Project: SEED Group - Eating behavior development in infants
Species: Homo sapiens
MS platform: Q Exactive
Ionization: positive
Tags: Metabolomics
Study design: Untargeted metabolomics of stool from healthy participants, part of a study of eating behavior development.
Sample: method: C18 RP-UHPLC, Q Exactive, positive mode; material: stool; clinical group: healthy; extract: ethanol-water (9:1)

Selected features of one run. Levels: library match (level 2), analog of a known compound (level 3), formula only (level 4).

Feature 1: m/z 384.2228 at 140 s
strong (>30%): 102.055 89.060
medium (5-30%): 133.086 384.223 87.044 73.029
Ion C16H34NO9+, likely [M+H]+ of C16H33NO9; structure open. (p = 0.99).
Peaks:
73.029 = C3H5O2+
87.044 = C4H7O2+
89.060 = C4H9O2+
102.055 = C4H8NO2+
384.223 = C16H34NO9+ precursor
Structure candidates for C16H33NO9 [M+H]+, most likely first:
CNC(=O)OCCOCCOCCOCCOCCOCCOCCO 24%
NC(=O)COCCOCCOCCOCCOCCOCCOCCO (in silico) 12%
other 64%

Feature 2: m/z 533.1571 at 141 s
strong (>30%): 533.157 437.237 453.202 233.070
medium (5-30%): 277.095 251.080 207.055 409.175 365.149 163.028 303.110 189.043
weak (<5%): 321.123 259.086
No annotation.

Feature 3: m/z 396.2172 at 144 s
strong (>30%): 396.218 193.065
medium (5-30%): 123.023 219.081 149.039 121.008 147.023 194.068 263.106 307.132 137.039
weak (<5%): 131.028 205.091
No annotation.

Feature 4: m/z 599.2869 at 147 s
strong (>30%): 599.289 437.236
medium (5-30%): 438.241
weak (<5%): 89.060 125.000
Ion C24H48NaO15+, likely [M+Na]+ of C24H48O15; structure open. Class: Organooxygen compounds. This ion alone may not settle the call. (p = 0.92).
Peaks:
89.060 = C4H9O2+
437.236 = C18H38NaO10+
599.289 = C24H48NaO15+ precursor

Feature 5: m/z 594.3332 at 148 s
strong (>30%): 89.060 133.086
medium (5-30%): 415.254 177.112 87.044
Ion C24H52NO15+, likely [M+NH4]+ of C24H48O15; structure open. (p = 0.99).
Peaks:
87.044 = C4H7O2+
89.060 = C4H9O2+
415.254 = C18H39O10+
Structure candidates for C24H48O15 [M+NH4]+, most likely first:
OCCOCCOCCOCCOCCOCCOCCOCCOCCOC1OC(CO)C(O)C(O)C1O (in silico) 21%
other 79%

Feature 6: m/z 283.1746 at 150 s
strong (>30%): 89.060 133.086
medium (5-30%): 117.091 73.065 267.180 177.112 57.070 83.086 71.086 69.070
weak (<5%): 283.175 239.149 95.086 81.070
Tentative: Hexaethylene glycol (C12H26O7, [M+H]+), OCCOCCOCCOCCOCCOCCO, or a close isomer.
Peaks:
89.060 = C4H9O2+
239.149 = C10H23O6+
283.175 = C12H27O7+ precursor

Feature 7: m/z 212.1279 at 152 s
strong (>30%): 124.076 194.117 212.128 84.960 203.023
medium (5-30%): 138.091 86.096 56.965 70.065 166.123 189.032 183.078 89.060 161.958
The ion is C11H18NO3+. (p = 1.00).
Peaks:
70.065 = C4H8N+
86.096 = C5H12N+
124.076 = C7H10NO+
138.091 = C8H12NO+
166.123 = C10H16NO+
194.117 = C11H16NO2+
212.128 = C11H18NO3+ precursor

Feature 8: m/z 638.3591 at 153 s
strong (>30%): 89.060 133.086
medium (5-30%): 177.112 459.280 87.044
Ion C26H56NO16+, likely [M+NH4]+ of C26H52O16; structure open. (p = 0.97).
Peaks:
87.044 = C4H7O2+
89.060 = C4H9O2+
459.280 = C20H43O11+
Structure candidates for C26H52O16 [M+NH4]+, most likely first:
OCCOCCOCCOCCOCCOCCOCCOCCOCCOCCOC1OC(CO)C(O)C(O)C1O (in silico) 18%
OCCOCCOCCOCCOCCOCCOCCOCCOCCOCCOCC1OC(O)C(O)C(O)C1O 4%
other 78%

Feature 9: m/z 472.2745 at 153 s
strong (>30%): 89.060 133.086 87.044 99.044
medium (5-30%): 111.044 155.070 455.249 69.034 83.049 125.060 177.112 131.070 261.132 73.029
Ion C20H42NO11+, likely [M+NH4]+ of C20H38O11; structure open. (p = 0.96).
Peaks:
69.034 = C4H5O+
73.029 = C3H5O2+
83.049 = C5H7O+
87.044 = C4H7O2+
89.060 = C4H9O2+
99.044 = C5H7O2+
111.044 = C6H7O2+
125.060 = C7H9O2+
131.070 = C6H11O3+
155.070 = C8H11O3+
455.249 = C20H39O11+
Structure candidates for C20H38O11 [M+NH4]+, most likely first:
OCCOCCOCCOCCOC1COC2C(OCCOCCOCCO)COC12 (in silico) 12%
OCCOCCOCCOCCOC=COC=COCCOCCOCCOCCO (in silico) 3%
other 85%

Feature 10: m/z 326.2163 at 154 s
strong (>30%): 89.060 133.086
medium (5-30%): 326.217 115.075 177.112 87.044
Ion C14H32NO7+, likely [M+NH4]+ of C14H28O7; structure open. (p = 0.93).
Peaks:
87.044 = C4H7O2+
89.060 = C4H9O2+
115.075 = C6H11O2+
326.217 = C14H32NO7+ precursor
Structure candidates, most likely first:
21-Crown-7, C1COCCOCCOCCOCCOCCOCCO1 as [M+NH4]+ 45%
C=COCCOCCOCCOCCOCCOCCO as [M+NH4]+ 12%
2-methyl-1,3,6,9,12,15,18-heptaoxacycloicosane, CC1OCCOCCOCCOCCOCCOCCO1 as [M+NH4]+ 7%
NCCOCCOCCOCCOCCOCCOCCO as [M+H]+ 3%
other 33%

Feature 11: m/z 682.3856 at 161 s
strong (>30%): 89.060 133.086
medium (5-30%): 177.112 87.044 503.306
Ion C28H60NO17+, likely [M+NH4]+ of C28H56O17; structure open. Class: Organooxygen compounds. (p = 0.94).
Peaks:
87.044 = C4H7O2+
89.060 = C4H9O2+
503.306 = C22H47O12+
Structure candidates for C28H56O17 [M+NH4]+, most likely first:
OCCOCCOCCOCCOCCOCCOCCOCCOCCOCCOCCOC1OC(CO)C(O)C(O)C1O (in silico) 16%
other 84%

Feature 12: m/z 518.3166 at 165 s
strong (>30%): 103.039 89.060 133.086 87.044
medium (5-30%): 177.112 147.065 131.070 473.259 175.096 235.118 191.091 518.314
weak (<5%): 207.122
Ion C22H48NO12+, likely [M+NH4]+ of C22H44O12; structure open. (p = 0.94).
Peaks:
87.044 = C4H7O2+
89.060 = C4H9O2+
103.039 = C4H7O3+
131.070 = C6H11O3+
147.065 = C6H11O4+
175.096 = C8H15O4+
191.091 = C8H15O5+
207.122 = C9H19O5+
235.118 = C10H19O6+
473.259 = C20H41O12+
518.314 = C22H48NO12+ precursor
Structure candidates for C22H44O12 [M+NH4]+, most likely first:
CCOC(=O)COCCOCCOCCOCCOCCOCCOCCOCCOCCO (in silico) 20%
COC(=O)CCOCCOCCOCCOCCOCCOCCOCCOCCOCCO 3%
other 77%

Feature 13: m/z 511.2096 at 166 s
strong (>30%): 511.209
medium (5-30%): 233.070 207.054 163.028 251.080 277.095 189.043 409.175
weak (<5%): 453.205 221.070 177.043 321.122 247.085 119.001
No confident match or formula.

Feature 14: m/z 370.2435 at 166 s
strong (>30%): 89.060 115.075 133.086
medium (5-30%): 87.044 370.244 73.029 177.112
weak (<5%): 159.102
Ion C16H36NO8+, likely [M+NH4]+ of C16H32O8; structure open. (p = 0.99).
Peaks:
73.029 = C3H5O2+
87.044 = C4H7O2+
89.060 = C4H9O2+
115.075 = C6H11O2+
159.102 = C8H15O3+
370.244 = C16H36NO8+ precursor

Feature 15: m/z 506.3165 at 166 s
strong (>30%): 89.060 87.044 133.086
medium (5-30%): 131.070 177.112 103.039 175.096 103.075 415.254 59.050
Ion C21H48NO12+, likely [M+NH4]+ of C21H44O12; structure open. (p = 0.96).
Peaks:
59.050 = C3H7O+
87.044 = C4H7O2+
89.060 = C4H9O2+
103.039 = C4H7O3+
103.075 = C5H11O2+
131.070 = C6H11O3+
175.096 = C8H15O4+
415.254 = C18H39O10+

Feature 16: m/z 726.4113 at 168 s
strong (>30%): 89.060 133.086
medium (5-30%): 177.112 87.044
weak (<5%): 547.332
Ion C30H64NO18+, likely [M+NH4]+ of C30H60O18; structure open. Class: Organooxygen compounds. (p = 0.91).
Peaks:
87.044 = C4H7O2+
89.060 = C4H9O2+
547.332 = C24H51O13+
Structure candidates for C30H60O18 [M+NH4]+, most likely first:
OCCOCCOCCOCCOCCOCCOCCOCCOCCOCCOCCOCCOC1OC(CO)C(O)C(O)C1O (in silico) 18%
other 82%

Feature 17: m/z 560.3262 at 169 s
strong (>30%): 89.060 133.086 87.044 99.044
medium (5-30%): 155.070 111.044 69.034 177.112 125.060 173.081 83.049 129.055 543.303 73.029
Ion C24H50NO13+, likely [M+NH4]+ of C24H46O13; structure open. (p = 0.98).
Peaks:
69.034 = C4H5O+
73.029 = C3H5O2+
83.049 = C5H7O+
87.044 = C4H7O2+
89.060 = C4H9O2+
99.044 = C5H7O2+
111.044 = C6H7O2+
125.060 = C7H9O2+
129.055 = C6H9O3+
155.070 = C8H11O3+
173.081 = C8H13O4+
543.303 = C24H47O13+

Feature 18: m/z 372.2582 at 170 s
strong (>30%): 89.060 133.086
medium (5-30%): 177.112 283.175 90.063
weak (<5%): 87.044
Ion C16H38NO8+, likely [M+NH4]+ of C16H34O8; structure open. (p = 0.99).
Peaks:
87.044 = C4H7O2+
89.060 = C4H9O2+
283.175 = C12H27O7+
Structure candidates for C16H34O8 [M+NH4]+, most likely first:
CCOCCOCCOCCOCCOCCOCCOCCO 30%
other 70%

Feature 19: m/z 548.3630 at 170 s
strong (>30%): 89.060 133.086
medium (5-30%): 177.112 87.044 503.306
Ion C24H54NO12+, likely [M+NH4]+ of C24H50O12; structure open. (p = 0.95).
Peaks:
87.044 = C4H7O2+
89.060 = C4H9O2+
503.306 = C22H47O12+
Structure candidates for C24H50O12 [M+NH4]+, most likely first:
CCOCCOCCOCCOCCOCCOCCOCCOCCOCCOCCOCCO (in silico) 13%
other 87%

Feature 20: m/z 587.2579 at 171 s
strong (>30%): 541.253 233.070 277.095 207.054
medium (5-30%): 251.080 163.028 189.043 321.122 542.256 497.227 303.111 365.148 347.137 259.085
No confident match or formula.

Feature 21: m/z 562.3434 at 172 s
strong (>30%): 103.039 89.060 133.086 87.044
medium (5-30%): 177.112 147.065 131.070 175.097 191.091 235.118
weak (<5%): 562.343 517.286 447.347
Ion C24H52NO13+, likely [M+NH4]+ of C24H48O13; structure open. Class: Carboxylic acids and derivatives. (p = 0.99).
Peaks:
87.044 = C4H7O2+
89.060 = C4H9O2+
103.039 = C4H7O3+
131.070 = C6H11O3+
147.065 = C6H11O4+
175.097 = C8H15O4+
191.091 = C8H15O5+
235.118 = C10H19O6+
517.286 = C22H45O13+
562.343 = C24H52NO13+ precursor
Structure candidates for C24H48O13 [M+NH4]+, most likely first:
CCOC(=O)COCCOCCOCCOCCOCCOCCOCCOCCOCCOCCO (in silico) 19%
COC(=O)CCOCCOCCOCCOCCOCCOCCOCCOCCOCCOCCO 3%
other 78%

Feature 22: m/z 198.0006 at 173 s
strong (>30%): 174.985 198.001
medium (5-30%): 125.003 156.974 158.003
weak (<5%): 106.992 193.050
No annotation.

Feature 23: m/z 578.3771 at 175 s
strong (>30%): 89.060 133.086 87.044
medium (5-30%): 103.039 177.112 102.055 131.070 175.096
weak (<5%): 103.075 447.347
Ion C25H56NO13+, likely [M+NH4]+ of C25H52O13; structure open. Class: Organooxygen compounds. (p = 0.94).
Peaks:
87.044 = C4H7O2+
89.060 = C4H9O2+
103.039 = C4H7O3+
103.075 = C5H11O2+
131.070 = C6H11O3+
175.096 = C8H15O4+
Structure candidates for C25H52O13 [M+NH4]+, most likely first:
COCCOCCOCCOCCOCCOCCOCCOCCOCCOCCOCCOCCO 41%
other 59%

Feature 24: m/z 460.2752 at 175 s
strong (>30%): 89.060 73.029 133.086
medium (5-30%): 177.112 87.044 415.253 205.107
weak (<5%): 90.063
Ion C19H42NO11+, likely [M+NH4]+ of C19H38O11; structure open. (p = 0.96).
Peaks:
73.029 = C3H5O2+
87.044 = C4H7O2+
89.060 = C4H9O2+
205.107 = C9H17O5+
415.253 = C18H39O10+
Structure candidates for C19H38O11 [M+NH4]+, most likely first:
O=COCCOCCOCCOCCOCCOCCOCCOCCOCCO (in silico) 21%
other 79%

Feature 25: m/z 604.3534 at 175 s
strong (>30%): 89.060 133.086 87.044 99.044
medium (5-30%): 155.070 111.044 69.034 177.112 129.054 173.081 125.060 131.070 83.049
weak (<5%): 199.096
Ion C26H54NO14+, likely [M+NH4]+ of C26H50O14; structure open. (p = 0.96).
Peaks:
69.034 = C4H5O+
83.049 = C5H7O+
87.044 = C4H7O2+
89.060 = C4H9O2+
99.044 = C5H7O2+
111.044 = C6H7O2+
125.060 = C7H9O2+
129.054 = C6H9O3+
131.070 = C6H11O3+
155.070 = C8H11O3+
173.081 = C8H13O4+
199.096 = C10H15O4+

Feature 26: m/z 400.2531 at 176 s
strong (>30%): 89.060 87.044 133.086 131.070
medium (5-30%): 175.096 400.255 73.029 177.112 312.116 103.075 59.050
Ion C17H38NO9+, likely [M+NH4]+ of C17H34O9; structure open. (p = 0.98).
Peaks:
59.050 = C3H7O+
73.029 = C3H5O2+
87.044 = C4H7O2+
89.060 = C4H9O2+
103.075 = C5H11O2+
131.070 = C6H11O3+
175.096 = C8H15O4+
400.255 = C17H38NO9+ precursor
Structure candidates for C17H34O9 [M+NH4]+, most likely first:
COCCOCCOCCOCCOCCOCCOCCC(=O)OC 30%
other 70%

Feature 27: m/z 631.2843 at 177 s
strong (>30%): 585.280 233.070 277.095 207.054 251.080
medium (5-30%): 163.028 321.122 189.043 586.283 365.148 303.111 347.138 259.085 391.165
Not annotated.

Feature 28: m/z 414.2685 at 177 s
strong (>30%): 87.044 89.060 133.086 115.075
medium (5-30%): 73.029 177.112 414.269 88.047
Ion C18H40NO9+, likely [M+NH4]+ of C18H36O9; structure open. Class: Organooxygen compounds. (p = 0.96).
Peaks:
73.029 = C3H5O2+
87.044 = C4H7O2+
89.060 = C4H9O2+
115.075 = C6H11O2+
414.269 = C18H40NO9+ precursor
Structure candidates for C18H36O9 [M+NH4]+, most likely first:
C=COCCOCCOCCOCCOCCOCCOCCOCCO 46%
CCCC(=O)OCCOCCOCCOCCOCCOCCOCCO 5%
1,4,7,10,13,16,19,22,25-nonaoxacycloheptacosane, C1COCCOCCOCCOCCOCCOCCOCCOCCO1 3%
other 46%

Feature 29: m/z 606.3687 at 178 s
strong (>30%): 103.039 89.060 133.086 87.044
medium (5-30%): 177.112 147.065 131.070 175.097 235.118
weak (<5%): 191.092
Ion C26H56NO14+, likely [M+NH4]+ of C26H52O14; structure open. (p = 0.99).
Peaks:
87.044 = C4H7O2+
89.060 = C4H9O2+
103.039 = C4H7O3+
131.070 = C6H11O3+
147.065 = C6H11O4+
175.097 = C8H15O4+
191.092 = C8H15O5+
235.118 = C10H19O6+
Structure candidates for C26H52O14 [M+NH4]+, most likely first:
CCOC(=O)COCCOCCOCCOCCOCCOCCOCCOCCOCCOCCOCCO (in silico) 11%
COC(=O)CCOCCOCCOCCOCCOCCOCCOCCOCCOCCOCCOCCO 6%
other 83%

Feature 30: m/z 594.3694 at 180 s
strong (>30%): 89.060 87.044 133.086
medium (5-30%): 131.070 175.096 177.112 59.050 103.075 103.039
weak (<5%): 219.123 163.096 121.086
Ion C25H56NO14+, likely [M+NH4]+ of C25H52O14; structure open. (p = 0.81).
Peaks:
59.050 = C3H7O+
87.044 = C4H7O2+
89.060 = C4H9O2+
103.039 = C4H7O3+
103.075 = C5H11O2+
121.086 = C5H13O3+
131.070 = C6H11O3+
163.096 = C7H15O4+
175.096 = C8H15O4+
219.123 = C10H19O5+
